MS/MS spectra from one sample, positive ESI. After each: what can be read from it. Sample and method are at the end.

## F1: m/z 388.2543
{"mzs": [87.0441, 89.0598, 117.0546, 133.0860, 177.1121, 371.2280], "intensities": [6, 100, 9, 64, 16, 25], "label": ["C4H7O2+", "C4H9O2+", "C5H9O3+", "C6H13O3+", "C8H17O4+", "C16H35O9+ (NH3 lost)"]}
What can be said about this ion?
[M+NH4]+ of C16H34O9: Octaethylene glycol, OCCOCCOCCOCCOCCOCCOCCOCCO. Class: Organooxygen compounds. (p = 0.90). Eluted at 3.3 min.
Chance of each structure for C16H34O9 [M+NH4]+: Octaethylene glycol, OCCOCCOCCOCCOCCOCCOCCOCCO, p=90%; none of these, p=10%

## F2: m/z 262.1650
{"mzs": [81.0701, 101.0599, 109.0650, 111.0442, 121.1012, 123.0805, 135.0807, 149.0961, 163.1122, 167.1070, 169.0861, 191.1066, 209.1173, 227.1280], "intensities": [4, 52, 33, 5, 10, 23, 5, 5, 5, 5, 100, 6, 6, 50], "label": ["C6H9+ (C6H15NO5 lost)", "C5H9O2+ (C7H15NO3 lost)", "C7H9O+ (C5H15NO4 lost)", "C6H7O2+ (C6H17NO3 lost)", "C9H13+ (C3H11NO5 lost)", "C8H11O+ (C4H13NO4 lost)", "C9H11O+ (C3H13NO4 lost)", "C10H13O+ (C2H11NO4 lost)", "C11H15O+ (CH9NO4 lost)", "C10H15O2+ (C2H9NO3 lost)", "C9H13O3+ (C3H11NO2 lost)", "C12H15O2+ (H9NO3 lost)", "C12H17O3+ (2 H2O + NH3 lost)", "C12H19O4+ (H2O + NH3 lost)"]}
Best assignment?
Ion C12H24NO5+, likely [M+NH4]+ of C12H20O5; structure open. (p = 0.96). Eluted at 3.3 min.

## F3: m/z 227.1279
{"mzs": [90.9768, 107.0858, 109.0649, 111.0443, 113.0600, 121.1013, 123.0805, 135.0806, 145.1017, 149.0963, 163.1119, 169.0860, 191.1068, 227.1268], "intensities": [40, 11, 44, 12, 11, 46, 100, 22, 11, 35, 20, 69, 23, 21], "label": ["", "C8H11+ (C4H8O4 lost)", "C7H9O+ (C5H10O3 lost)", "C6H7O2+ (C6H12O2 lost)", "C6H9O2+ (C6H10O2 lost)", "C9H13+ (C3H6O4 lost)", "C8H11O+ (C4H8O3 lost)", "C9H11O+ (C3H8O3 lost)", "C11H13+ (CH6O4 lost)", "C10H13O+ (C2H6O3 lost)", "C11H15O+ (CH2O2 + H2O lost)", "C9H13O3+ (C3H6O lost)", "C12H15O2+ (2 H2O lost)", "precursor"]}
What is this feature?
Composition C12H19O4+; not identified further. (p = 1.00). Eluted at 3.3 min.

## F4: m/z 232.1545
{"mzs": [95.0856, 97.0651, 99.0442, 109.1014, 123.0806, 137.0966, 139.0756, 141.0911, 157.0863, 179.1069, 196.1698, 197.1173, 214.1802, 215.1269], "intensities": [10, 9, 55, 14, 100, 12, 17, 10, 9, 6, 20, 23, 27, 8], "label": ["C7H11+ (C4H11NO4 lost)", "C6H9O+ (C5H13NO3 lost)", "C5H7O2+ (C6H15NO2 lost)", "C8H13+ (C3H9NO4 lost)", "C8H11O+ (C3H11NO3 lost)", "C9H13O+ (C2H9NO3 lost)", "C8H11O2+ (C3H11NO2 lost)", "C8H13O2+ (C3H9NO2 lost)", "C8H13O3+ (C3H9NO lost)", "C11H15O2+ (2 H2O + NH3 lost)", "", "C11H17O3+ (H2O + NH3 lost)", "", ""]}
Which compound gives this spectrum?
Ion C11H22NO4+, likely [M+NH4]+ of C11H18O4; structure open. (p = 0.96). Eluted at 3.3 min.

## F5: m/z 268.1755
{"mzs": [87.0442, 89.0598, 103.0754, 131.0704, 133.0861, 165.1120, 175.0966, 177.1123, 219.1229, 251.1491, 268.1743], "intensities": [100, 45, 8, 42, 16, 4, 18, 10, 15, 13, 10], "label": ["C4H7O2+ (C7H19NO4 lost)", "C4H9O2+ (C7H17NO4 lost)", "C5H11O2+ (C6H15NO4 lost)", "C6H11O3+ (C5H15NO3 lost)", "C6H13O3+ (C5H13NO3 lost)", "C7H17O4+ (C4H9NO2 lost)", "C8H15O4+ (C3H11NO2 lost)", "C8H17O4+ (C3H9NO2 lost)", "C10H19O5+ (CH7NO lost)", "C11H23O6+ (NH3 lost)", "precursor"]}
Identity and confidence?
Ion C11H26NO6+, likely [M+NH4]+ of C11H22O6; structure open. (p = 0.98). Eluted at 3.4 min.
Chance of each structure for C11H22O6 [M+NH4]+: methyl 3-[2-[2-(2-methoxyethoxy)ethoxy]ethoxy]propanoate, COCCOCCOCCOCCC(=O)OC, p=12%; none of these, p=88%

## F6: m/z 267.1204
{"mzs": [123.0416, 161.0947, 177.0883, 179.1046, 191.0684, 193.0848, 203.1056, 209.0788, 221.1158, 249.1100, 267.1205], "intensities": [8, 2, 2, 23, 4, 2, 2, 38, 4, 4, 100], "label": ["C5H8NaO2+ (C7H12O3 lost)", "C9H14NaO+ (C3H6O4 lost)", "C9H14NaO2+ (C3H6O3 lost)", "C9H16NaO2+ (C3H4O3 lost)", "C9H12NaO3+ (C3H8O2 lost)", "", "", "C9H14NaO4+ (C3H6O lost)", "C11H18NaO3+ (CH2O2 lost)", "C12H18NaO4+ (H2O lost)", "precursor"]}
Best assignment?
Ion C12H20NaO5+, likely [M+Na]+ of C12H20O5; structure open. (p = 0.90). Eluted at 3.4 min.

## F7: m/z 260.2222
{"mzs": [81.0701, 88.0759, 95.0856, 97.0649, 97.1012, 106.0864, 137.0967, 137.1327, 165.0916, 179.1071, 207.1013, 225.1132, 242.2118, 260.2224], "intensities": [4, 9, 6, 1, 1, 17, 2, 3, 3, 1, 1, 2, 11, 100], "label": ["C6H9+ (C8H21NO3 lost)", "C4H10NO+ (C10H20O2 lost)", "C7H11+ (C7H19NO3 lost)", "C6H9O+ (C8H21NO2 lost)", "C7H13+ (C7H17NO3 lost)", "C4H12NO2+ (C10H18O lost)", "C9H13O+ (C5H17NO2 lost)", "C10H17+ (C4H13NO3 lost)", "", "", "", "", "C14H28NO2+ (H2O lost)", "precursor"]}
Best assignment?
Composition C14H30NO3+; not identified further. (p = 0.99). Eluted at 3.4 min.

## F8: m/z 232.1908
{"mzs": [95.0858, 97.0649, 99.0443, 109.1013, 111.0805, 123.0805, 133.1015, 137.0962, 139.0755, 179.1064, 196.1697, 197.1173, 214.1803, 232.1909], "intensities": [6, 8, 3, 13, 7, 10, 2, 7, 26, 3, 30, 10, 43, 100], "label": ["C7H11+ (C5H15NO3 lost)", "C6H9O+ (C6H17NO2 lost)", "C5H7O2+ (C7H19NO lost)", "C8H13+ (C4H13NO3 lost)", "C7H11O+ (C5H15NO2 lost)", "C8H11O+ (C4H15NO2 lost)", "C10H13+ (C2H13NO3 lost)", "C9H13O+ (C3H13NO2 lost)", "", "", "C12H22NO+ (2 H2O lost)", "", "C12H24NO2+ (H2O lost)", "precursor"]}
What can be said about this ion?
Composition C12H26NO3+; not identified further. (p = 0.91). Eluted at 3.4 min.

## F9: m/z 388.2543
{"mzs": [89.0598, 133.0860, 177.1123, 371.2279], "intensities": [100, 71, 19, 28], "label": ["C4H9O2+", "C6H13O3+", "C8H17O4+", "C16H35O9+ (NH3 lost)"]}
What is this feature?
[M+NH4]+ of C16H34O9: Octaethylene glycol, OCCOCCOCCOCCOCCOCCOCCOCCO. Class: Organooxygen compounds. (p = 0.91). Eluted at 3.4 min.
Chance of each structure for C16H34O9 [M+NH4]+: Octaethylene glycol, OCCOCCOCCOCCOCCOCCOCCOCCO, p=91%; none of these, p=9%

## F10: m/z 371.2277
{"mzs": [87.0443, 89.0598, 133.0860, 177.1124, 371.2282], "intensities": [5, 100, 65, 12, 5], "label": ["C4H7O2+", "C4H9O2+", "C6H13O3+", "C8H17O4+ (C8H18O5 lost)", "precursor"]}
Which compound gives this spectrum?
Composition C16H35O9+; not identified further. Class: Organooxygen compounds. (p = 0.99). Eluted at 3.4 min.

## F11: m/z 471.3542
{"mzs": [96.0808, 100.1122, 114.0917, 209.1651, 210.1489, 227.1761, 228.1598, 245.1865, 322.2499, 340.2596, 341.2445, 358.2707, 453.3441, 471.3545], "intensities": [3, 14, 9, 11, 11, 6, 10, 6, 3, 2, 4, 7, 7, 100], "label": ["C6H10N+", "C6H14N+", "C6H12NO+", "C12H21N2O+", "C12H20NO2+", "C12H23N2O2+", "C12H22NO3+", "C12H25N2O3+", "C18H32N3O2+ (C6H15NO3 lost)", "C18H34N3O3+ (C6H13NO2 lost)", "C18H33N2O4+ (C6H14N2O lost)", "C18H36N3O4+ (C6H11NO lost)", "C24H45N4O4+ (H2O lost)", "precursor"]}
What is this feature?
Ion C24H47N4O5+, likely [M+H]+ of C24H46N4O5; structure open. Class: Fatty Acyls. (p = 0.97). Eluted at 3.4 min.

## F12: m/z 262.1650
{"mzs": [97.0648, 101.0598, 109.0649, 111.0439, 121.1012, 123.0805, 141.0909, 151.0753, 163.1122, 167.1070, 169.0860, 191.1066, 209.1172, 227.1279], "intensities": [7, 32, 38, 6, 12, 18, 6, 6, 4, 7, 100, 5, 6, 40], "label": ["C6H9O+ (C6H15NO4 lost)", "C5H9O2+ (C7H15NO3 lost)", "C7H9O+ (C5H15NO4 lost)", "C6H7O2+ (C6H17NO3 lost)", "C9H13+ (C3H11NO5 lost)", "C8H11O+ (C4H13NO4 lost)", "C8H13O2+ (C4H11NO3 lost)", "C9H11O2+ (C3H13NO3 lost)", "C11H15O+ (CH9NO4 lost)", "C10H15O2+ (C2H9NO3 lost)", "C9H13O3+ (C3H11NO2 lost)", "C12H15O2+ (H9NO3 lost)", "C12H17O3+ (2 H2O + NH3 lost)", "C12H19O4+ (H2O + NH3 lost)"]}
What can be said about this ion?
Composition C12H24NO5+; not identified further. (p = 1.00). Eluted at 3.5 min.

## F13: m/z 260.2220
{"mzs": [81.0699, 88.0757, 95.0856, 106.0863, 109.1012, 114.0915, 137.0960, 165.0911, 179.1067, 185.0807, 207.1014, 225.1116, 242.2114, 260.2222], "intensities": [3, 9, 5, 14, 2, 3, 3, 3, 2, 2, 2, 3, 14, 100], "label": ["C6H9+ (C8H21NO3 lost)", "C4H10NO+ (C10H20O2 lost)", "C7H11+ (C7H19NO3 lost)", "C4H12NO2+ (C10H18O lost)", "C8H13+ (C6H17NO3 lost)", "C6H12NO+ (C8H18O2 lost)", "C9H13O+ (C5H17NO2 lost)", "", "", "", "", "", "C14H28NO2+ (H2O lost)", "precursor"]}
Identity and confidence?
Composition C14H30NO3+; not identified further. (p = 0.99). Eluted at 3.5 min.

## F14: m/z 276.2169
{"mzs": [88.0758, 97.0647, 106.0863, 107.0855, 115.0756, 123.0806, 135.1166, 139.0753, 213.1118, 223.0971, 226.1808, 241.1073, 258.2072, 276.2172], "intensities": [12, 3, 20, 1, 2, 1, 3, 2, 1, 1, 2, 3, 9, 100], "label": ["C4H10NO+ (C10H20O3 lost)", "C6H9O+ (C8H21NO3 lost)", "C4H12NO2+ (C10H18O2 lost)", "C8H11+ (C6H19NO4 lost)", "C6H11O2+ (C8H19NO2 lost)", "C8H11O+ (C6H19NO3 lost)", "C10H15+ (C4H15NO4 lost)", "C8H11O2+ (C6H19NO2 lost)", "", "", "C13H24NO2+ (CH6O2 lost)", "", "C14H28NO3+ (H2O lost)", "precursor"]}
What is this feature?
Ion C14H30NO4+, likely [M+H]+ of C14H29NO4; structure open. Class: Fatty Acyls. (p = 0.93). Eluted at 3.5 min.

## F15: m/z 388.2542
{"mzs": [89.0598, 133.0860, 177.1123, 371.2280], "intensities": [100, 71, 19, 32], "label": ["C4H9O2+", "C6H13O3+", "C8H17O4+", "C16H35O9+ (NH3 lost)"]}
What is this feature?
[M+NH4]+ of C16H34O9: Octaethylene glycol, OCCOCCOCCOCCOCCOCCOCCOCCO. Class: Organooxygen compounds. (p = 0.91). Eluted at 3.5 min.
Chance of each structure for C16H34O9 [M+NH4]+: Octaethylene glycol, OCCOCCOCCOCCOCCOCCOCCOCCO, p=91%; none of these, p=9%

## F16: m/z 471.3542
{"mzs": [96.0809, 100.1122, 114.0915, 182.1539, 209.1651, 210.1490, 227.1756, 228.1597, 245.1862, 322.2495, 341.2440, 358.2703, 453.3439, 471.3545], "intensities": [3, 16, 11, 3, 11, 11, 7, 11, 6, 3, 3, 8, 8, 100], "label": ["C6H10N+", "C6H14N+", "C6H12NO+", "C11H20NO+", "C12H21N2O+", "C12H20NO2+", "C12H23N2O2+", "C12H22NO3+", "C12H25N2O3+", "C18H32N3O2+ (C6H15NO3 lost)", "C18H33N2O4+ (C6H14N2O lost)", "C18H36N3O4+ (C6H11NO lost)", "C24H45N4O4+ (H2O lost)", "precursor"]}
Identity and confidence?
Ion C24H47N4O5+, likely [M+H]+ of C24H46N4O5; structure open. Class: Fatty Acyls. (p = 0.97). Eluted at 3.5 min.

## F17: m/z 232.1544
{"mzs": [95.0856, 97.0650, 99.0441, 101.0599, 109.0650, 109.1013, 111.0808, 123.0805, 133.1014, 137.0962, 139.0756, 155.0705, 161.0964, 197.1174], "intensities": [23, 28, 11, 14, 12, 45, 23, 15, 18, 28, 100, 12, 12, 50], "label": ["C7H11+ (C4H11NO4 lost)", "C6H9O+ (C5H13NO3 lost)", "C5H7O2+ (C6H15NO2 lost)", "C5H9O2+ (C6H13NO2 lost)", "C7H9O+ (C4H13NO3 lost)", "C8H13+ (C3H9NO4 lost)", "C7H11O+ (C4H11NO3 lost)", "C8H11O+ (C3H11NO3 lost)", "C10H13+ (CH9NO4 lost)", "C9H13O+ (C2H9NO3 lost)", "C8H11O2+ (C3H11NO2 lost)", "C8H11O3+ (C3H11NO lost)", "C11H13O+ (H9NO3 lost)", "C11H17O3+ (H2O + NH3 lost)"]}
Identity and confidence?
Composition C11H22NO4+; not identified further. (p = 1.00). Eluted at 3.6 min.

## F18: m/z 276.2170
{"mzs": [88.0759, 97.0649, 106.0864, 107.0856, 111.0806, 135.1168, 139.0755, 153.1275, 183.1015, 201.0756, 215.1274, 241.1073, 258.2065, 276.2173], "intensities": [13, 2, 21, 2, 2, 3, 8, 1, 2, 1, 1, 3, 7, 100], "label": ["C4H10NO+ (C10H20O3 lost)", "C6H9O+ (C8H21NO3 lost)", "C4H12NO2+ (C10H18O2 lost)", "C8H11+ (C6H19NO4 lost)", "C7H11O+ (C7H19NO3 lost)", "C10H15+ (C4H15NO4 lost)", "C8H11O2+ (C6H19NO2 lost)", "", "", "", "", "", "C14H28NO3+ (H2O lost)", "precursor"]}
What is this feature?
Ion C14H30NO4+, likely [M+H]+ of C14H29NO4; structure open. Class: Fatty Acyls. (p = 0.94). Eluted at 3.6 min.

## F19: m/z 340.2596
{"mzs": [96.0809, 113.1074, 114.0915, 209.1651, 226.1916, 227.1757, 322.2493, 340.2599], "intensities": [20, 9, 21, 49, 6, 22, 100, 97], "label": ["C6H10N+", "C6H13N2+", "C6H12NO+", "C12H21N2O+ (C6H13NO2 lost)", "C12H24N3O+ (C6H10O2 lost)", "C12H23N2O2+ (C6H11NO lost)", "C18H32N3O2+ (H2O lost)", "precursor"]}
Which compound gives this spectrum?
Composition C18H34N3O3+; not identified further. Class: Lactams. (p = 0.99). Eluted at 3.6 min.

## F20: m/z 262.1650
{"mzs": [81.0702, 101.0598, 109.0649, 111.0442, 121.1013, 123.0804, 169.0861, 227.0917, 227.1279, 245.1382], "intensities": [4, 34, 32, 5, 4, 11, 100, 5, 12, 4], "label": ["C6H9+ (C6H15NO5 lost)", "C5H9O2+ (C7H15NO3 lost)", "C7H9O+ (C5H15NO4 lost)", "C6H7O2+ (C6H17NO3 lost)", "C9H13+ (C3H11NO5 lost)", "C8H11O+ (C4H13NO4 lost)", "C9H13O3+ (C3H11NO2 lost)", "", "C12H19O4+ (H2O + NH3 lost)", "C12H21O5+ (NH3 lost)"]}
Identity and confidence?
Ion C12H24NO5+, likely [M+NH4]+ of C12H20O5; structure open. (p = 0.96). Eluted at 3.6 min.

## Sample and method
Source given for the study: Ocean Environmental Samples
Instrument: Q Exactive
Study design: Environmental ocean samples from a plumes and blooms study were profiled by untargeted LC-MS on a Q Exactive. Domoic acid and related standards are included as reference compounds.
Method: Q Exactive LC-MS
Study: 220420 PlumesBlooms EnvMetabOrbi
Keywords: Ocean
MassIVE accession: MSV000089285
